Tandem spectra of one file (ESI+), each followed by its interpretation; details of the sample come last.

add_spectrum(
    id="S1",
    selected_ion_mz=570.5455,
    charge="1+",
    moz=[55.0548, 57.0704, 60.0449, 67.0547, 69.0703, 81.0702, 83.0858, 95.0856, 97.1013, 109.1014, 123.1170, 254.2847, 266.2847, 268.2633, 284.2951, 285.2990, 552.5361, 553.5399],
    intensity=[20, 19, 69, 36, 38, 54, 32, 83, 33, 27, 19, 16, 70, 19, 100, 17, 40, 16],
    label=["C4H7+", "C4H9+", "C2H6NO+", "C5H7+", "C5H9+", "C6H9+", "C6H11+", "C7H11+", "C7H13+", "C8H13+", "C9H15+", "C17H36N+", "C18H36N+", "C17H34NO+", "C18H38NO+", "", "C35H70NO3+ (H2O lost)", ""]
)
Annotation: Likely formula C35H71NO4 ([M+H]+, ion C35H72NO4+). Class: Sphingolipids. Retention 7.6 min.

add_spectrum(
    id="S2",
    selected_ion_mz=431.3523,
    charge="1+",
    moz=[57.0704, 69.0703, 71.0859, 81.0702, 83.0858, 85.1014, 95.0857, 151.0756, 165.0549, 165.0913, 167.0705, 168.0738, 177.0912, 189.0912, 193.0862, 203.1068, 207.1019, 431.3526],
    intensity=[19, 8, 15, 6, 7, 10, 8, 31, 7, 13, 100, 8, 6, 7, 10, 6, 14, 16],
    label=["C4H9+", "C5H9+", "C5H11+", "C6H9+", "C6H11+", "C6H13+", "C7H11+", "C9H11O2+", "C9H9O3+", "C10H13O2+", "C9H11O3+", "", "C11H13O2+", "C12H13O2+", "C11H13O3+", "C13H15O2+", "C12H15O3+", "C28H47O3+ precursor"]
)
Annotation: Ion formula C28H47O3+; adduct and structure open. Class: Prenol lipids. Retention 8.0 min.

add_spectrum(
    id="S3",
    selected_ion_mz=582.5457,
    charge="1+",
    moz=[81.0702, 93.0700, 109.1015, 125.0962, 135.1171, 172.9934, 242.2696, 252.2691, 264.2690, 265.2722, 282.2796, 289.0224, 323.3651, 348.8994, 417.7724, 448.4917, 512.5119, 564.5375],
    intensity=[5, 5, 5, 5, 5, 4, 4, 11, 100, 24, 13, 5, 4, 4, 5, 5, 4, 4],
    label=["C6H9+", "C7H9+", "C8H13+", "C8H13O+", "", "", "", "C17H34N+", "C18H34N+", "", "C18H36NO+", "", "", "", "", "", "", "C36H70NO3+ (H2O lost)"]
)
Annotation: [M+H]+ of Cer 36:1;O3, C36H71NO4. Retention 7.8 min.

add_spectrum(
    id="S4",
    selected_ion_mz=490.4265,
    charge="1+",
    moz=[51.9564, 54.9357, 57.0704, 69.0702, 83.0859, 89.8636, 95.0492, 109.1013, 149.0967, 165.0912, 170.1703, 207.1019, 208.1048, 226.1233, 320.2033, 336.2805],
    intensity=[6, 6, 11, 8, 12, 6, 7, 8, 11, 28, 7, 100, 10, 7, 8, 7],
    label=["", "", "C4H9+", "C5H9+", "C6H11+", "", "", "", "C10H13O+", "C10H13O2+", "", "C12H15O3+", "", "", "", ""]
)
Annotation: Formula C31H52O3, ion [M+NH4]+. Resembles alpha-TOCHOPHERYL ACETATE (CC(=O)Oc1c(C)c(C)c2c(c1C)CCC(C)(CCCC(C)CCCC(C)CCCC(C)C)O2) but not peak for peak; possibly an isomer. Chain, branch and double-bond positions are not determined. Compound class: Lipids and lipid-like molecules / Prenol lipids. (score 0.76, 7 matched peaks). Retention 7.8 min.

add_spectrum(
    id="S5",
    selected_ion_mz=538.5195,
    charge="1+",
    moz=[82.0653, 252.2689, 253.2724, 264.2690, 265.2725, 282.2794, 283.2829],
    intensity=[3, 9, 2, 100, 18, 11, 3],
    label=["", "C17H34N+", "", "C18H34N+", "", "C18H36NO+", ""]
)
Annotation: ceramide; Cer 18:1;O2/16:0; C34H67NO3; [M+H]+. Retention 7.9 min.

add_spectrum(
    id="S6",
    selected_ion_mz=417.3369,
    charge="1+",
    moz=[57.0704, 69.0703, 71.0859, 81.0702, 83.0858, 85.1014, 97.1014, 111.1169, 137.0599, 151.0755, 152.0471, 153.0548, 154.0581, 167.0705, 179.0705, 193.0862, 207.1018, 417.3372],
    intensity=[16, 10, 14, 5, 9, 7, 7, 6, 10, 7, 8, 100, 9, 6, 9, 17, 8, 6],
    label=["C4H9+", "C5H9+", "C5H11+", "C6H9+", "C6H11+", "C6H13+", "C7H13+", "C8H15+", "C8H9O2+", "C9H11O2+", "", "C8H9O3+", "", "C9H11O3+", "C10H11O3+", "C11H13O3+", "C12H15O3+", "C27H45O3+ precursor"]
)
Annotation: Ion formula C27H45O3+; adduct and structure open. Retention 8.0 min.

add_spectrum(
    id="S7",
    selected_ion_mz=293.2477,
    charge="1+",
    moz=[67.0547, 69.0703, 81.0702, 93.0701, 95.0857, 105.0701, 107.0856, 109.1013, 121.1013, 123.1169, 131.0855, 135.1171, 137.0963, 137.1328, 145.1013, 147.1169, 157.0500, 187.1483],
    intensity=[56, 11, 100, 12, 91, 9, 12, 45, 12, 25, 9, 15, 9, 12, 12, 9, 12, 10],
    label=["C5H7+", "C5H9+", "C6H9+", "C7H9+", "C7H11+ (C12H22O2 lost)", "C8H9+ (C11H24O2 lost)", "C8H11+ (C11H22O2 lost)", "C8H13+ (C11H20O2 lost)", "", "C9H15+ (C10H18O2 lost)", "C10H11+ (C9H22O2 lost)", "", "C9H13O+ (C10H20O lost)", "C10H17+ (C9H16O2 lost)", "C11H13+ (C8H20O2 lost)", "C11H15+ (C8H18O2 lost)", "", ""]
)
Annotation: Ion formula C19H33O2+; adduct and structure open. Class: Fatty Acyls. Retention 7.9 min.

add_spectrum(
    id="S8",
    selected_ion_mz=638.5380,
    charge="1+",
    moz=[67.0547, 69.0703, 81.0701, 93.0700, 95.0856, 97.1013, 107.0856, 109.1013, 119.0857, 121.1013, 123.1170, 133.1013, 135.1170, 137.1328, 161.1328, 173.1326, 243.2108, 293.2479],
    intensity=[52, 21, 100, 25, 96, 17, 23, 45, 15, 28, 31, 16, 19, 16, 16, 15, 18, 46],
    label=["C5H7+", "C5H9+", "C6H9+", "C7H9+", "C7H11+", "C7H13+", "C8H11+", "C8H13+", "C9H11+", "", "C9H15+", "", "", "C10H17+", "C12H17+", "C13H17+", "C18H27+", "C19H33O2+"]
)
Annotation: Likely formula C38H68O6 ([M+NH4]+, ion C38H72NO6+). Retention 7.7 min.

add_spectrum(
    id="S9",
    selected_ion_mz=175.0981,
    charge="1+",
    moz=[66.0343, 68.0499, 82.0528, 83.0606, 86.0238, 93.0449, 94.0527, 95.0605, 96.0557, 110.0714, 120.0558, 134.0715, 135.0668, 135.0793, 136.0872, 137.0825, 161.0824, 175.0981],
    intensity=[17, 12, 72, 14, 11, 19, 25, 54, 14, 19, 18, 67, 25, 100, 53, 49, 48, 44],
    label=["C4H4N+ (C5H7N3 lost)", "C4H6N+ (C5H5N3 lost)", "", "C4H7N2+ (C5H4N2 lost)", "", "C5H5N2+ (C4H6N2 lost)", "C5H6N2+•", "C5H7N2+ (C4H4N2 lost)", "C4H6N3+ (C5H5N lost)", "C5H8N3+ (C4H3N lost)", "C6H6N3+ (C3H5N lost)", "C7H8N3+ (C2H3N lost)", "C6H7N4+ (C3H4 lost)", "C7H9N3+•", "C7H10N3+ (C2HN lost)", "C6H9N4+ (C3H2 lost)", "C8H9N4+ (CH2 lost)", "C9H11N4+ precursor"]
)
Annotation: Ion formula C9H11N4+; adduct and structure open. Retention 7.9 min.

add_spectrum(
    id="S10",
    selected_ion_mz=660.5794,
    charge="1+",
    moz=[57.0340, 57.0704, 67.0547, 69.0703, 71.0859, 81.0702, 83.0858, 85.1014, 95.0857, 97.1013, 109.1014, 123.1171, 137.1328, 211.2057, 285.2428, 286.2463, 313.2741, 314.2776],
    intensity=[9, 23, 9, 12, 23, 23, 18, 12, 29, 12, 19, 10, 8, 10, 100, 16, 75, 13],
    label=["C3H5O+", "C4H9+", "C5H7+", "C5H9+", "C5H11+", "C6H9+", "C6H11+", "C6H13+", "C7H11+", "C7H13+", "C8H13+", "C9H15+", "C10H17+", "C14H27O+", "C17H33O3+", "", "C19H37O3+", ""]
)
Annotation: Likely formula C38H74O7 ([M+NH4]+, ion C38H78NO7+). Class: Glycerolipids. Retention 7.7 min.

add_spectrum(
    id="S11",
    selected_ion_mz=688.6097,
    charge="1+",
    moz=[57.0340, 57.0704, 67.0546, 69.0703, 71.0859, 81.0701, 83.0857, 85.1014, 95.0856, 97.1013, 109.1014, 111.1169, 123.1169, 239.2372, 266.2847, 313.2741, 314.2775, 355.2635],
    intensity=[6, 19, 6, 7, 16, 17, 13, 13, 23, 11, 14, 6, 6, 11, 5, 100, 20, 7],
    label=["C3H5O+", "C4H9+", "C5H7+", "C5H9+", "C5H11+", "C6H9+", "C6H11+", "C6H13+", "C7H11+", "C7H13+", "C8H13+", "C8H15+", "C9H15+", "C16H31O+", "C18H36N+", "C19H37O3+", "", "C24H35O2+"]
)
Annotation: Likely formula C40H78O7 ([M+NH4]+, ion C40H82NO7+). Class: Glycerolipids. Retention 7.6 min.
Ranked candidates for C40H78O7 [M+NH4]+: CCCCCCCCCCCCCCCCCC(=O)OCC(O)COCC(O)COC(=O)CCCCCCCCCCCCCCC (in silico), p=6%; CCCCCCCCCCCCCCCCCC(=O)OCC(COC(=O)CCCCCCCCCCCCCCC)OCC(O)CO, p=4%; CCCCCCCCCCCCCCCCCC(=O)OCC(CO)OC(CO)COC(=O)CCCCCCCCCCCCCCC, p=4%; something else, p=86%

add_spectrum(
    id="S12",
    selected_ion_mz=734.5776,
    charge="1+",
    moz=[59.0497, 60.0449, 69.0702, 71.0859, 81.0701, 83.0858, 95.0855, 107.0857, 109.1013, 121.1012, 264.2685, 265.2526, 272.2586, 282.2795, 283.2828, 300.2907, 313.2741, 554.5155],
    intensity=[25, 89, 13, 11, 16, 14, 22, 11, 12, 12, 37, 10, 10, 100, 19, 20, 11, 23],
    label=["C3H7O+", "C2H6NO+", "C5H9+", "C5H11+", "C6H9+", "C6H11+", "C7H11+", "C8H11+", "C8H13+", "", "C18H34N+", "C18H33O+", "C16H34NO2+", "C18H36NO+", "", "C18H38NO2+", "C19H37O3+", "C34H68NO4+ (C6H12O6 lost)"]
)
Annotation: Likely formula C40H79NO10 ([M+H]+, ion C40H80NO10+). Retention 7.6 min.

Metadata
Organism: Mus musculus
Mass spectrometer: Q Exactive
This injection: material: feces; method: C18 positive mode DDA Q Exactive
Data set: Maternal Infant Mouse Antibiotics
